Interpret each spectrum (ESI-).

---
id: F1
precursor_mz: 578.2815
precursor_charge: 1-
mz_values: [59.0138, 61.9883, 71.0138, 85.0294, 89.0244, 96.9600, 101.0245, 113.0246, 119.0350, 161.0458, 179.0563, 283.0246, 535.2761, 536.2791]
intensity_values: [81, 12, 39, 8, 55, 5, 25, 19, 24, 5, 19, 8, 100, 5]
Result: Ion formula probably C26H44NO13-. Estimated probability 0.86. Collision energy 27.5.
Peaks: 59.0138 C2H3O2- | 71.0138 C3H3O2- | 85.0294 C4H5O2- | 89.0244 C3H5O3- | 101.0245 C4H5O3- | 113.0246 C5H5O3- | 119.0350 C4H7O4- | 161.0458 C6H9O5- | 179.0563 C6H11O6- | 535.2761 C25H43O12-

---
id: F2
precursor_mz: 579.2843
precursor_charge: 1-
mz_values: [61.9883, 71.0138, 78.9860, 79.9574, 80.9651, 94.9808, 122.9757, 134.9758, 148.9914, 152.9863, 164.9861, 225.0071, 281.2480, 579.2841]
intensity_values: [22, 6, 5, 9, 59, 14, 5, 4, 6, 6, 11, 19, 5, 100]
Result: The ion is C27H47O11S-. Estimated probability 0.99. Collision energy 27.5.
Peaks: 71.0138 C3H3O2- | 78.9860 CH3O2S- | 80.9651 HO3S- | 94.9808 CH3O3S- | 122.9757 C2H3O4S- | 134.9758 C3H3O4S- | 148.9914 C4H5O4S- | 152.9863 C3H5O5S- | 164.9861 C4H5O5S- | 225.0071 C6H9O7S- | 281.2480 C18H33O2- | 579.2841 C27H47O11S- precursor

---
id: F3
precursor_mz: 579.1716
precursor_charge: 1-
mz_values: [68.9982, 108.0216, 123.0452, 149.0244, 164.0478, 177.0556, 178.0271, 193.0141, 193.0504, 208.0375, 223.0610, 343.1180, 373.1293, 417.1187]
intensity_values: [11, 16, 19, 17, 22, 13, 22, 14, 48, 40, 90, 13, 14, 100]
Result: Ion C27H31O14-, likely [M-H]- of C27H32O14; structure open. Estimated probability 1.00. Collision energy 27.5.
Chance of each structure for C27H32O14 [M-H]-: COc1cc(C(=O)C(CO)Oc2c(OC)cc(C=CC(=O)O)cc2OC)ccc1OC1OC(CO)C(O)C(O)C1O (in silico) 11% | none of these 89%
Peaks: 68.9982 C3HO2- | 108.0216 C6H4O2-• | 123.0452 C7H7O2- | 149.0244 C8H5O3- | 164.0478 C9H8O3-• | 177.0556 C10H9O3- | 178.0271 C9H6O4-• | 193.0141 C9H5O5- | 193.0504 C10H9O4- | 208.0375 C10H8O5-• | 223.0610 C11H11O5- | 343.1180 C19H19O6- | 373.1293 C20H21O7- | 417.1187 C21H21O9-

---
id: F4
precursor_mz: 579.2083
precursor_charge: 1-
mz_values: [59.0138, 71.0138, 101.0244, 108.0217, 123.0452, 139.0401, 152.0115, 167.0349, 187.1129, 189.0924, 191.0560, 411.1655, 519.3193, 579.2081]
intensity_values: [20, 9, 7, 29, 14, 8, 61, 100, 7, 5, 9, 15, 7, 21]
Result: Ion C28H35O13-, likely [M-H]- of C28H36O13; structure open. Estimated probability 0.95. Collision energy 27.5.
Peaks: 59.0138 C2H3O2- | 71.0138 C3H3O2- | 101.0244 C4H5O3- | 108.0217 C6H4O2-• | 123.0452 C7H7O2- | 139.0401 C7H7O3- | 152.0115 C7H4O4-• | 167.0349 C8H7O4- | 187.1129 C13H15O- | 189.0924 C12H13O2- | 191.0560 C7H11O6- | 411.1655 C20H27O9- | 579.2081 C28H35O13- precursor

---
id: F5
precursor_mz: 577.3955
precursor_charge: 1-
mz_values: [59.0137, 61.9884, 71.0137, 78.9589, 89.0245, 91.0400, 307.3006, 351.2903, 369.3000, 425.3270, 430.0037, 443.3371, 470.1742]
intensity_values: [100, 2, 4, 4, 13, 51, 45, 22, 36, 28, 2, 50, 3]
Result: Ion formula probably C30H57O10-. Estimated probability 0.66. Collision energy 27.5.
Peaks: 59.0137 C2H3O2- | 89.0245 C3H5O3- | 91.0400 C3H7O3- | 307.3006 C21H39O- | 351.2903 C22H39O3- | 369.3000 C22H41O4- | 425.3270 C25H45O5- | 443.3371 C25H47O6-

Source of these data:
Organism listed for the study: Stemona japonica
Instrument: Q Exactive
Dataset: Reference metabolome of Stemona japonica, several tissues, redundant spectra removed
